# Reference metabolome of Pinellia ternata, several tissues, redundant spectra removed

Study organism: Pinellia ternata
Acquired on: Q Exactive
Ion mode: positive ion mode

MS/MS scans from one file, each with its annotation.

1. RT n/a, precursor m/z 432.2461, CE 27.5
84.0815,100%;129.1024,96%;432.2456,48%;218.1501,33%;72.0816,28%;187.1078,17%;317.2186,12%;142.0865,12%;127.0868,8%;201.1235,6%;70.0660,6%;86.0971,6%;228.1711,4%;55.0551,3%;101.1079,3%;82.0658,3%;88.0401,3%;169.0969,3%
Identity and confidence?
C18H34N5O7+; most likely C18H33N5O7 as [M+H]+. No structure assigned. Likely class: Polypeptides.

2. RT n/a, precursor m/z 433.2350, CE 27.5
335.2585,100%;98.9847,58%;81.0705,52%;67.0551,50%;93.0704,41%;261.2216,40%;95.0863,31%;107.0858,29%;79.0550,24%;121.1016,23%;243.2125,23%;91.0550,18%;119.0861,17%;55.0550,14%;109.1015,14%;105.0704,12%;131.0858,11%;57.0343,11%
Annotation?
Peaks explained: 335.2585 C21H35O3+, 98.9847 H4O4P+. C21H38O7P+; most likely C21H37O7P as [M+H]+. No structure assigned. Likely class: Glycerophospholipids.

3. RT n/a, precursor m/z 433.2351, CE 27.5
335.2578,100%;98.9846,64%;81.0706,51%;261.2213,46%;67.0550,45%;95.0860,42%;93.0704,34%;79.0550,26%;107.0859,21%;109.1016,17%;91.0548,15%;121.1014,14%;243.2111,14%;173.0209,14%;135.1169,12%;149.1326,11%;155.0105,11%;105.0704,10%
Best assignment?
Fragments: 335.2578 C21H35O3+, 98.9846 H4O4P+, 81.0706 C6H9+. C21H38O7P+; most likely C21H37O7P as [M+H]+. No structure assigned. Likely class: Glycerophospholipids.

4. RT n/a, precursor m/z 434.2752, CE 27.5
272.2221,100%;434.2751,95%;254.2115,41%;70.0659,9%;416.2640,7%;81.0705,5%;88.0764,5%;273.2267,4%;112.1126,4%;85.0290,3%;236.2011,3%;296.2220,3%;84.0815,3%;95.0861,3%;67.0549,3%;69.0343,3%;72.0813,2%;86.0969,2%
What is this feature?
C21H40NO8+; most likely C21H39NO8 as [M+H]+. No structure assigned.

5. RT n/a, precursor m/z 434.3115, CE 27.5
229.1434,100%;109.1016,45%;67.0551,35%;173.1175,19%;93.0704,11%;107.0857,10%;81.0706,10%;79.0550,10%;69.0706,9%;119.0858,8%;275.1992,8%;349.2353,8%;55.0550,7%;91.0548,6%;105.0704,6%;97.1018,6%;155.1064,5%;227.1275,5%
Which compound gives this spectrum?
Assigned ions: 229.1434 C12H21O4+, 109.1016 C8H13+, 67.0551 C5H7+. C22H44NO7+; most likely C22H40O7 as [M+NH4]+. No structure assigned.

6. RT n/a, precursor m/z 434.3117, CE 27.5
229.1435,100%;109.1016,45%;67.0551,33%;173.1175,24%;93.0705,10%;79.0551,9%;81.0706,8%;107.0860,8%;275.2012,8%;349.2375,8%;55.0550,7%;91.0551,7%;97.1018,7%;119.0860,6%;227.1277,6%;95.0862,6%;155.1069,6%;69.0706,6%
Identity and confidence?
Assigned ions: 229.1435 C12H21O4+, 109.1016 C8H13+. C22H44NO7+; most likely C22H40O7 as [M+NH4]+. No structure assigned.

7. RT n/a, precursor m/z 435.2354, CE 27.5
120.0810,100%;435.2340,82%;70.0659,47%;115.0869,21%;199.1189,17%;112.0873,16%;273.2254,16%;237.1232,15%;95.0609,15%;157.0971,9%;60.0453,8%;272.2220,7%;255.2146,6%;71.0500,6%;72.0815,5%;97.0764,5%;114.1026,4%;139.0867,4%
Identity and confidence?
Fragment formulas: 237.1232 C12H17N2O3+, 199.1189 C8H15N4O2+, 120.0810 C8H10N+, 115.0869 C5H11N2O+, 112.0873 C5H10N3+, 70.0659 C4H8N+. C20H31N6O5+; most likely C20H30N6O5 as [M+H]+. No structure assigned. Likely class: Polypeptides.

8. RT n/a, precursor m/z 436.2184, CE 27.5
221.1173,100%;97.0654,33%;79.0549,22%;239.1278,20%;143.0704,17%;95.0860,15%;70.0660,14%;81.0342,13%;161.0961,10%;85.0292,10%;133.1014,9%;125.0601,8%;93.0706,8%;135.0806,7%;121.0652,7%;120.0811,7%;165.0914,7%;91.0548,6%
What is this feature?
Assigned ions: 221.1173 C13H17O3+, 97.0654 C6H9O+, 79.0549 C6H7+. C19H34NO10+; most likely C19H30O10 as [M+NH4]+. No structure assigned.

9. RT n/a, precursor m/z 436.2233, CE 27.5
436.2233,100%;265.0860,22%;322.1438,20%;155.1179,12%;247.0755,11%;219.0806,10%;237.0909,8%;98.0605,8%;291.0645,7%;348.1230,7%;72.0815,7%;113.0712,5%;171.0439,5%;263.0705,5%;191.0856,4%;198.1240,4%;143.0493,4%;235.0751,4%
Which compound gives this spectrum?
Assigned ions: 322.1438 C20H20NO3+, 265.0860 C17H13O3+, 155.1179 C8H15N2O+. C25H30N3O4+; most likely C25H29N3O4 as [M+H]+. No structure assigned.

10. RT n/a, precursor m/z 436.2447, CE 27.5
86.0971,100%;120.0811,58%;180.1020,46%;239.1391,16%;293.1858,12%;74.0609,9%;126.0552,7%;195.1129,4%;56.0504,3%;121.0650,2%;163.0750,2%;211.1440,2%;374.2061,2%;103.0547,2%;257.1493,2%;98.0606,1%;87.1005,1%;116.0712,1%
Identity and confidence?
Fragment formulas: 293.1858 C16H25N2O3+, 239.1391 C12H19N2O3+, 180.1020 C10H14NO2+, 120.0811 C8H10N+, 86.0971 C5H12N+, 74.0609 C3H8NO+. C22H34N3O6+; most likely C22H33N3O6 as [M+H]+. No structure assigned.
Chance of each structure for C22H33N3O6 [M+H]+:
COC(=O)C(Cc1ccccc1)NC(=O)C(CC(C)C)NC(=O)C(NC(C)=O)C(C)O (in silico): 11%
something else: 89%

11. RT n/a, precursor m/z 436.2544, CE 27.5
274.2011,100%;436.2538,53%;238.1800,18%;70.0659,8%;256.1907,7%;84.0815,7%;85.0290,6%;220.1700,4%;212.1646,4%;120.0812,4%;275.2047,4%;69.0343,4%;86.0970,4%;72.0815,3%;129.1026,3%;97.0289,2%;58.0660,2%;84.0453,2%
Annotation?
Main product ions: 274.2011 C14H28NO4+, 256.1907 C14H26NO3+, 238.1800 C14H24NO2+, 70.0659 C4H8N+. C20H38NO9+; most likely C20H37NO9 as [M+H]+. No structure assigned. Likely class: Fatty Acyls.

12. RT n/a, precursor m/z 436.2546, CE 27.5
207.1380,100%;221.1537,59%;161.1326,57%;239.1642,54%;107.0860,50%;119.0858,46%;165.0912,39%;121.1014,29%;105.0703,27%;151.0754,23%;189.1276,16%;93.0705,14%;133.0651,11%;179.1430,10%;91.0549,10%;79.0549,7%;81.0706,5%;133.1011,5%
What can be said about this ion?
Main product ions: 239.1642 C14H23O3+, 221.1537 C14H21O2+, 207.1380 C13H19O2+, 161.1326 C12H17+. C20H38NO9+; most likely C20H34O9 as [M+NH4]+. No structure assigned.

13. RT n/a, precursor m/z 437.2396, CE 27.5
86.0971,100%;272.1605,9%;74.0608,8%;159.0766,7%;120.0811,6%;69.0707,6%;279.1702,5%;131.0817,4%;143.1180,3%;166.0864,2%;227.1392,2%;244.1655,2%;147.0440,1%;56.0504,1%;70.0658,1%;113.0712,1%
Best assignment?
Assigned ions: 272.1605 C12H22N3O4+, 159.0766 C6H11N2O3+, 86.0971 C5H12N+, 74.0608 C3H8NO+. C21H33N4O6+; most likely C21H32N4O6 as [M+H]+. No structure assigned. Likely class: Polypeptides.

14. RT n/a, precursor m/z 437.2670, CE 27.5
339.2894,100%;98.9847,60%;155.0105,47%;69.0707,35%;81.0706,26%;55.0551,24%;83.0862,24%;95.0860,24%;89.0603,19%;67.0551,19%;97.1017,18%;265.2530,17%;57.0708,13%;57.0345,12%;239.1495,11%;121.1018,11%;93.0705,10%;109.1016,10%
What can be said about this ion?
[M+H]+ of C21H41O7P. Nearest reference: LPA 18:1; the fit is partial. Belongs to lysophosphatidic acid.

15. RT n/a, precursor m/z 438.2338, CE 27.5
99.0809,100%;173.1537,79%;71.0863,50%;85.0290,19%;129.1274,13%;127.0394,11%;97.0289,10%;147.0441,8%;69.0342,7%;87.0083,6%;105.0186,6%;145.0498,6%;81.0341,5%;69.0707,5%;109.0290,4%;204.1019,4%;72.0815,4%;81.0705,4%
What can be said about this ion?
C19H36NO10+; most likely C19H32O10 as [M+NH4]+. No structure assigned.

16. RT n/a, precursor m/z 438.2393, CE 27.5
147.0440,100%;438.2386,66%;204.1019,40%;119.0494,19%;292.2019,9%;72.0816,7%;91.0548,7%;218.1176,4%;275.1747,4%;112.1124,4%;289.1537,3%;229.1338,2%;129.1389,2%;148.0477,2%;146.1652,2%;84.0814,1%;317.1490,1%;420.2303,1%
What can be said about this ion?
Main product ions: 204.1019 C12H14NO2+, 147.0440 C9H7O2+, 119.0494 C8H7O+. Tentative: Dicoumaroyl Spermidine (C25H31N3O4, [M+H]+), O=C(C=Cc1ccc(O)cc1)NCCCCNCCCNC(=O)C=Cc1ccc(O)cc1, or a close isomer. (Benzene and substituted derivatives)

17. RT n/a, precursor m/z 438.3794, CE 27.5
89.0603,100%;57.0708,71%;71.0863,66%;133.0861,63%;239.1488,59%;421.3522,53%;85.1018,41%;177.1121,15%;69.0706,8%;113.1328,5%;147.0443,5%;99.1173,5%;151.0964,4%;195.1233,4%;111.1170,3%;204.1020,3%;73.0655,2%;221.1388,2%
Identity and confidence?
Peaks explained: 71.0863 C5H11+, 57.0708 C4H9+. C23H52NO6+; most likely C23H48O6 as [M+NH4]+. No structure assigned. Likely class: Organooxygen compounds.
Chance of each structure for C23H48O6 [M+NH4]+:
2-[2-[2-[2-(2-tridecoxyethoxy)ethoxy]ethoxy]ethoxy]ethanol, CCCCCCCCCCCCCOCCOCCOCCOCCOCCO: 30%
something else: 70%

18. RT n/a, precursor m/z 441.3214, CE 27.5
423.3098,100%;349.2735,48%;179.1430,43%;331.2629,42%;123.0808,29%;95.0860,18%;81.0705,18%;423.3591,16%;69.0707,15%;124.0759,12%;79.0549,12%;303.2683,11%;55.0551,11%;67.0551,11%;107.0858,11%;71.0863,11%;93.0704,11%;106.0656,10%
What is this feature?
Fragments: 423.3098 C25H43O5+, 349.2735 C22H37O3+, 179.1430 C12H19O+. C25H45O6+; most likely C25H44O6 as [M+H]+. No structure assigned.
Chance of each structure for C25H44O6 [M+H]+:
2,3-dihydroxypropyl (Z)-9,10-diacetyloctadec-9-enoate, CCCCCCCCC(C(C)=O)=C(CCCCCCCC(=O)OCC(O)CO)C(C)=O: 11%
something else: 89%

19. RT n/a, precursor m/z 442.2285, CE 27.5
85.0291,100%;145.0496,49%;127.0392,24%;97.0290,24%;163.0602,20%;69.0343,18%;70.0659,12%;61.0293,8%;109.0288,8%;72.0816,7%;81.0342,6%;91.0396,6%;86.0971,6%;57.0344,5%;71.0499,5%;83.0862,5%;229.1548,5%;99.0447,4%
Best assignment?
Main product ions: 163.0602 C6H11O5+, 145.0496 C6H9O4+, 127.0392 C6H7O3+, 97.0290 C5H5O2+, 85.0291 C4H5O2+, 69.0343 C4H5O+. C18H36NO11+; most likely C18H32O11 as [M+NH4]+. No structure assigned. Likely class: Fatty Acyls.

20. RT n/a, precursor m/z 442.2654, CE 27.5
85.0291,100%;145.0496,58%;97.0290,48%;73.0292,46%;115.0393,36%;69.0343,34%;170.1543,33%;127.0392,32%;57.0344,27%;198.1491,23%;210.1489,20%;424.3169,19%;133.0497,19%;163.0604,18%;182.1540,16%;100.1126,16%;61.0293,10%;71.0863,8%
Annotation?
Fragment formulas: 145.0496 C6H9O4+, 97.0290 C5H5O2+, 85.0291 C4H5O2+, 73.0292 C3H5O2+. The ion is C19H40NO10+. Likely class: Fatty Acyls.

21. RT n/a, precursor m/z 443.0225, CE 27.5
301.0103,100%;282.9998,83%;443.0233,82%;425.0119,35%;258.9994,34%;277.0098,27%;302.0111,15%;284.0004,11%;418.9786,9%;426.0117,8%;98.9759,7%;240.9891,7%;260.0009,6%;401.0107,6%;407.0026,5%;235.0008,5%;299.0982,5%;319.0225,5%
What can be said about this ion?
Assigned ions: 425.0119 C14H5ClF3N8O3+, 301.0103 C11H5ClF3N4O+, 282.9998 C11H3ClF3N4+, 258.9994 C9H3ClF3N4+. Best formula C14H6ClF3N8O4 as [M+H]+; not identified further.

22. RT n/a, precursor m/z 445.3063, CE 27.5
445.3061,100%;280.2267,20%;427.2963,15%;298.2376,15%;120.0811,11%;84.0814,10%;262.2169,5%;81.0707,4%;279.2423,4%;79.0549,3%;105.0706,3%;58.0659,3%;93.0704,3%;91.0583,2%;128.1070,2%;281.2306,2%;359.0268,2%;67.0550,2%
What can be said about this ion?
Fragments: 427.2963 C26H39N2O3+, 298.2376 C17H32NO3+, 280.2267 C17H30NO2+, 262.2169 C17H28NO+, 120.0811 C8H10N+, 84.0814 C5H10N+. C26H41N2O4+; most likely C26H40N2O4 as [M+H]+. No structure assigned.

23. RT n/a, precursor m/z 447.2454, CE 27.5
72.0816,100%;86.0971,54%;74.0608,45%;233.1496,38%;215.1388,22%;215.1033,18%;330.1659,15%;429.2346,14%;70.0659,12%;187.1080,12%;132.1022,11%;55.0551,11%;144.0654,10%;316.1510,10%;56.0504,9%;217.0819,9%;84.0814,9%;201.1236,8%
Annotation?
Assigned ions: 86.0971 C5H12N+, 74.0608 C3H8NO+, 72.0816 C4H10N+. C19H35N4O8+; most likely C19H34N4O8 as [M+H]+. No structure assigned. Likely class: Polypeptides.

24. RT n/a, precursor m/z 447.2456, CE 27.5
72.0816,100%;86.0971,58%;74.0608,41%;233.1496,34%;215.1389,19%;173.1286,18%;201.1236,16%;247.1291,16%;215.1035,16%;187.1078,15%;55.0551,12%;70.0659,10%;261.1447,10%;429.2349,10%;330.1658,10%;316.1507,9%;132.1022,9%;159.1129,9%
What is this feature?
Fragment formulas: 233.1496 C10H21N2O4+, 215.1389 C10H19N2O3+, 173.1286 C8H17N2O2+, 86.0971 C5H12N+, 74.0608 C3H8NO+, 72.0816 C4H10N+. C19H35N4O8+; most likely C19H34N4O8 as [M+H]+. No structure assigned. Likely class: Polypeptides.

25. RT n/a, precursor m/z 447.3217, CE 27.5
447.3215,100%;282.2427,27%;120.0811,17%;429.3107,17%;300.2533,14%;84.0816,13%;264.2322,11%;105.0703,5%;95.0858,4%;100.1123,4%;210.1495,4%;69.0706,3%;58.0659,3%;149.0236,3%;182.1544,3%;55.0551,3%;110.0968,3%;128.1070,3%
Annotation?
Fragment formulas: 429.3107 C26H41N2O3+, 282.2427 C17H32NO2+, 120.0811 C8H10N+. The ion is C26H43N2O4+.

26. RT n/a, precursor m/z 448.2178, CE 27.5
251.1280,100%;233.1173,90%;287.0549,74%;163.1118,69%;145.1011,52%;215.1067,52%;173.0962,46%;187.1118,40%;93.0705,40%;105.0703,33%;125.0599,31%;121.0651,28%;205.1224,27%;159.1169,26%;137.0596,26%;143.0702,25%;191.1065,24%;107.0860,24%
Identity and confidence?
C20H34NO10+; most likely C20H30O10 as [M+NH4]+. No structure assigned.
Chance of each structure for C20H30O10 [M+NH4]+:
CC(C=CC(=O)O)=CC=CCC(OC1OC(CO)C(O)C(O)C1O)C(C)CC(=O)O: 41%
something else: 59%

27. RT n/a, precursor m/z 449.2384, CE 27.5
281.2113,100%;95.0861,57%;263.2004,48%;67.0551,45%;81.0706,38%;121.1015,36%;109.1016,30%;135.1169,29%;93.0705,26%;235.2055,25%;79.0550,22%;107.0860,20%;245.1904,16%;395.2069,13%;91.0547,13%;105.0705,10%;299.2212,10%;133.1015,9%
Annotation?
Peaks explained: 281.2113 C17H29O3+, 263.2004 C17H27O2+, 95.0861 C7H11+. C21H37O10+; most likely C21H36O10 as [M+H]+. No structure assigned.

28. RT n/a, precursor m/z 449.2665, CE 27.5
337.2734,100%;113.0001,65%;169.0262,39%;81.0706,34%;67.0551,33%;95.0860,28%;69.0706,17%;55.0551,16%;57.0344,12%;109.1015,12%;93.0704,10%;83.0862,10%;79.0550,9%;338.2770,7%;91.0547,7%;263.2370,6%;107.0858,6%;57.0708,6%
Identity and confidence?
C22H42O7P+; most likely C22H41O7P as [M+H]+. No structure assigned. Likely class: Glycerophospholipids.
Chance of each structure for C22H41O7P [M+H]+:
CCCCCC=CCC=CCCCCCCCC(=O)OCC(O)COP(=O)(O)OC: 44%
CCCCCC=CCC=CCCCCCCCC(=O)OC(CO)COP(=O)(O)OC (in silico): 5%
something else: 51%

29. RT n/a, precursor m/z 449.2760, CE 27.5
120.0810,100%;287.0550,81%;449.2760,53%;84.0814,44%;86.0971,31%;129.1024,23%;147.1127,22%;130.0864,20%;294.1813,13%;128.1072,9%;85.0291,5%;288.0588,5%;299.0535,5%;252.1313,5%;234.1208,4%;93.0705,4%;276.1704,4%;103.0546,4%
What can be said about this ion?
C23H37N4O5+; most likely C23H36N4O5 as [M+H]+. No structure assigned. Likely class: Polypeptides.
Chance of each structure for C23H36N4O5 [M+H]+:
CCC(C)C(NC(C)=O)C(=O)NC(Cc1ccccc1)C(=O)NC(CCCCN)C(=O)O (in silico): 12%
CC(=O)NC(CC(C)C)C(=O)NC(Cc1ccccc1)C(=O)NC(CCCCN)C(=O)O (in silico): 8%
something else: 80%
